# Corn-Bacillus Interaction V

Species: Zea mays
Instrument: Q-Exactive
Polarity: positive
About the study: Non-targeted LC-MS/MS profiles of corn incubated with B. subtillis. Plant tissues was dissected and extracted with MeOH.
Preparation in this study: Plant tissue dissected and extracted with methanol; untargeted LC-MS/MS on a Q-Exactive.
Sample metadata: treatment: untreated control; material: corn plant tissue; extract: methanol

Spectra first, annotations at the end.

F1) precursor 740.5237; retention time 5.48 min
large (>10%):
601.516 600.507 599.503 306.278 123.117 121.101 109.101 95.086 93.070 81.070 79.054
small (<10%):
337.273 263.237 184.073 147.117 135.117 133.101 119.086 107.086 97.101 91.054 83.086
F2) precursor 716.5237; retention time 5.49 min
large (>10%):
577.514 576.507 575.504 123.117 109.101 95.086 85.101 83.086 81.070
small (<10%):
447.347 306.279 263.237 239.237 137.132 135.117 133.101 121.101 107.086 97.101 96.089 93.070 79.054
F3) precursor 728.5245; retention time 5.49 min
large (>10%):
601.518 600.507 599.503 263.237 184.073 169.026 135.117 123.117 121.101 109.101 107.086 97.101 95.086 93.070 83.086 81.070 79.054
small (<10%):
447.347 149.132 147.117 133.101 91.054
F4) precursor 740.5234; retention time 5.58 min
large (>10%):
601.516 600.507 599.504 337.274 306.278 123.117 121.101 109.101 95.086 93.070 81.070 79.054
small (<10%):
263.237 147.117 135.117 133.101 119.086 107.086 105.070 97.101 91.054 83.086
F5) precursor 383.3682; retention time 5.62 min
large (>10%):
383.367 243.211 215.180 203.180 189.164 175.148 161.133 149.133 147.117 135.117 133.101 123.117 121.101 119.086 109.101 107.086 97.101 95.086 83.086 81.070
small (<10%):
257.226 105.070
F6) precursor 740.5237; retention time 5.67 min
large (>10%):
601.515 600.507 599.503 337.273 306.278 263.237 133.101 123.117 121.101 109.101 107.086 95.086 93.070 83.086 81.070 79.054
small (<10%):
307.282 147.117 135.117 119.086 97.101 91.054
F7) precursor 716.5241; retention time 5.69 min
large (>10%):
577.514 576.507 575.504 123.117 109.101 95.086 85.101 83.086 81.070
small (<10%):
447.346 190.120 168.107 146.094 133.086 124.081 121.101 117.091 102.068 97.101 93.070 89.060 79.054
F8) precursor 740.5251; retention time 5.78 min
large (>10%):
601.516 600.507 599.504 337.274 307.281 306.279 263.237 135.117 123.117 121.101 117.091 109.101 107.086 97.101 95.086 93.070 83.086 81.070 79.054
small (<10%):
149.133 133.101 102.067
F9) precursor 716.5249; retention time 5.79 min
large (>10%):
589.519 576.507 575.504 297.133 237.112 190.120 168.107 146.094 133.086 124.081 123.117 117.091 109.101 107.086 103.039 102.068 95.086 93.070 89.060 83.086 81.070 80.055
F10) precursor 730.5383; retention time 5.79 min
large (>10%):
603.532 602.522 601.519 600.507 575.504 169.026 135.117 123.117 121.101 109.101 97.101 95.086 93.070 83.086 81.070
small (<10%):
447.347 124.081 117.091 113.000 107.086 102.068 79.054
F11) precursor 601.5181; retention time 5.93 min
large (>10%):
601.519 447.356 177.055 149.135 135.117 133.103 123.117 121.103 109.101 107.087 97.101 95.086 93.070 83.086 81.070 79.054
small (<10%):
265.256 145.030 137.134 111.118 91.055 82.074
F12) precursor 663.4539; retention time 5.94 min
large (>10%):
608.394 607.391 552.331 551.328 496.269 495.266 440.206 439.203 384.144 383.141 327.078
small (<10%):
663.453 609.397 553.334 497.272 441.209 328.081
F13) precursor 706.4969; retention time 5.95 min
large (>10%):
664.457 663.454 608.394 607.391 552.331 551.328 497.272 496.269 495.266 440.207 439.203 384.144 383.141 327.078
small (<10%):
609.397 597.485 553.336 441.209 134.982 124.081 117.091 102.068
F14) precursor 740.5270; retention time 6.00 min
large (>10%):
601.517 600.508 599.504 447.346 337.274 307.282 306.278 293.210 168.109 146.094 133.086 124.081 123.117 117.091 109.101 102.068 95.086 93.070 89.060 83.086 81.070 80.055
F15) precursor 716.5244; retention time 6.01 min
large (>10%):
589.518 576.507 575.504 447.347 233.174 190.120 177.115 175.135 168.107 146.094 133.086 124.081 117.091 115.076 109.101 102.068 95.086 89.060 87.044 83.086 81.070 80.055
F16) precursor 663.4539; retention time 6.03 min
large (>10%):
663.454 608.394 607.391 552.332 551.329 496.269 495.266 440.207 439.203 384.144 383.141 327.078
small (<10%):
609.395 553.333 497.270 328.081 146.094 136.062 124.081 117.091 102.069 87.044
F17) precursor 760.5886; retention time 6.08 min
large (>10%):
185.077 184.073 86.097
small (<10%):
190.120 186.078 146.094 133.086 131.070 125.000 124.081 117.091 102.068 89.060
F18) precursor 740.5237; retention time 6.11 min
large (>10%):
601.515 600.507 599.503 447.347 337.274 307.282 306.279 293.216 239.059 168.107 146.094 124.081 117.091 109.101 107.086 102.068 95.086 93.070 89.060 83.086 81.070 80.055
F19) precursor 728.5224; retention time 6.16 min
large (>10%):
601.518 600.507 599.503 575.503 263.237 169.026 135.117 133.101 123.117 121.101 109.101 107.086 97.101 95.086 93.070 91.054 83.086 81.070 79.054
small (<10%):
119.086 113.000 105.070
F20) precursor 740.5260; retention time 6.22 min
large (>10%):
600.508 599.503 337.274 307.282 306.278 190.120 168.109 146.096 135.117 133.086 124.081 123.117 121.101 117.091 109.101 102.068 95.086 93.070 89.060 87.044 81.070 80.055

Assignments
F1 (740.5237): Ion formula C41H75NO8P+; adduct and structure open. Likely class: Glycerophospholipids.
F2 (716.5237): Fragment formulas: 575.504 C37H67O4+, 109.101 C8H13+, 95.086 C7H11+, 81.070 C6H9+. [M+H]+ of PE 34:2, C39H74NO8P (rule-based lipid annotation).
F3 (728.5245): Tentative composition C40H75NO8P+.
F4 (740.5234): Fragments are those of a phosphatidylethanolamine. Mass fits PE 36:4, C41H74NO8P, as [M+H]+.
F5 (383.3682): Fragment formulas: 161.133 C12H17+, 147.117 C11H15+, 135.117 C10H15+, 95.086 C7H11+. Ion formula C28H47+; adduct and structure open. (p = 1.00).
Chance of each structure: Campesterol, CC(C)C(C)CCC(C)C1CCC2C3CC=C4CC(O)CCC4(C)C3CCC12C as [M+H-H2O]+: 0.26; 6alpha-hydroxycampestanol, CC(C)C(C)CCC(C)C1CCC2C3CC(O)C4CC(O)CCC4(C)C3CCC12C as [M+H-2H2O]+: 0.04; none of these: 0.70
F6 (740.5237): phosphatidylethanolamine; PE 36:4; C41H74NO8P; [M+H]+.
F7 (716.5241): Fragments are those of a phosphatidylethanolamine. Mass fits PE 34:2, C39H74NO8P, as [M+H]+.
F8 (740.5251): PE 36:4, C41H74NO8P, [M+H]+; phosphatidylethanolamine by its class-specific fragments.
F9 (716.5249): PE 34:2, C39H74NO8P, [M+H]+; phosphatidylethanolamine by its class-specific fragments.
F10 (730.5383): Ion formula C40H77NO8P+; adduct and structure open. Likely class: Glycerophospholipids.
F11 (601.5181): C39H69O4+; most likely C39H70O5 as [M+H-H2O]+. No structure assigned.
F12 (663.4539): Main product ions: 495.266 C30H40O4P+, 439.203 C26H32O4P+. [M+H]+ of Tris(2,4-di-tert-butylphenyl)phosphate (C42H63O4P); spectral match. CC(C)(C)c1ccc(OP(=O)(Oc2ccc(C(C)(C)C)cc2C(C)(C)C)Oc2ccc(C(C)(C)C)cc2C(C)(C)C)c(C(C)(C)C)c1 Co-elutes with F13, which gives this ion as a fragment: possibly formed in the source.
F13 (706.4969): Not annotated.
F14 (740.5270): Fragments are those of a phosphatidylethanolamine. Mass fits PE 36:4, C41H74NO8P, as [M+H]+.
F15 (716.5244): Fragments are those of a phosphatidylethanolamine. Mass fits PE 34:2, C39H74NO8P, as [M+H]+. Sum composition; the individual chains are not resolved.
F16 (663.4539): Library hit: Tris(2,4-di-tert-butylphenyl)phosphate; C42H63O4P; [M+H]+; CC(C)(C)c1ccc(OP(=O)(Oc2ccc(C(C)(C)C)cc2C(C)(C)C)Oc2ccc(C(C)(C)C)cc2C(C)(C)C)c(C(C)(C)C)c1.
F17 (760.5886): Fragment formulas: 184.073 C5H15NO4P+, 86.097 C5H12N+. PC 34:1, C42H82NO8P, [M+H]+; phosphatidylcholine by its class-specific fragments.
F18 (740.5237): PE 36:4, C41H74NO8P, [M+H]+; phosphatidylethanolamine by its class-specific fragments.
F19 (728.5224): Peaks explained: 601.518 C39H69O4+, 599.503 C39H67O4+, 81.070 C6H9+. Tentative composition C40H75NO8P+. (p = 0.79)
F20 (740.5260): Assigned ions: 599.503 C39H67O4+, 337.274 C21H37O3+, 306.278 C20H36NO+, 117.091 C6H13O2+, 95.086 C7H11+, 81.070 C6H9+. [M+H]+ of PE 36:4, C41H74NO8P (rule-based lipid annotation).
